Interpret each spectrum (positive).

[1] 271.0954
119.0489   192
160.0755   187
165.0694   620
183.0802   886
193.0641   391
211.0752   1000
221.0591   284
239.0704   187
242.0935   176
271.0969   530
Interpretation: Likely formula C16H14O4 ([M+H]+, ion C16H15O4+). Class: Stilbenes. (p = 0.92). Observed at 9.3 min.
Candidates for C16H14O4 [M+H]+, with the chance of each: 0.12 COc1cc(C=Cc2ccc(O)c(C=O)c2)ccc1O; 0.05 COc1cc(C=Cc2ccc(O)cc2)cc(C=O)c1O (in silico); 0.83 none of these

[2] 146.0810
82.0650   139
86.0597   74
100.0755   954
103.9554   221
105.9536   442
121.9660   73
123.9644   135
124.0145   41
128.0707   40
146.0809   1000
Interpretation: Likely formula C6H11NO3 ([M+H]+, ion C6H12NO3+). Class: Carboxylic acids and derivatives. (p = 0.98). Observed at 9.3 min.
Candidates for C6H11NO3 [M+H]+, with the chance of each: 0.06 CN1CC(O)CC1C(=O)O; 0.06 O=C(O)C1CCC(O)CN1; 0.03 O=C(O)C1CC(O)CCN1; 0.85 none of these

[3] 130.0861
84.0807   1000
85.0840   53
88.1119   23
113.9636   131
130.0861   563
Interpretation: Likely formula C6H11NO2 ([M+H]+, ion C6H12NO2+). (p = 0.94). Observed at 9.3 min.

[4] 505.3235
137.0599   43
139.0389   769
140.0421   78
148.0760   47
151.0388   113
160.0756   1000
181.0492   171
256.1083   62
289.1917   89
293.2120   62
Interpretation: No confident match or formula. Observed at 9.3 min.

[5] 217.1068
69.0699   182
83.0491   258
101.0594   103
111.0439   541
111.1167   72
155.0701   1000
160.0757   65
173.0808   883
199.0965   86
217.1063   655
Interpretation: Composition C10H17O5+; not identified further. (p = 0.99). Observed at 9.5 min.

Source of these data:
Listed for the study as a whole: Aspergillaceae sp., Meruliaceae sp.
MS platform: Q Exactive Plus
Study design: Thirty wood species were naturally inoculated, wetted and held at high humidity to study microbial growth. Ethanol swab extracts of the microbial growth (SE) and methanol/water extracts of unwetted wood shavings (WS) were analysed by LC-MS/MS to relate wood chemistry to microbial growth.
Extract: 50/50 methanol/water
Material: unwetted wood shavings
Dataset: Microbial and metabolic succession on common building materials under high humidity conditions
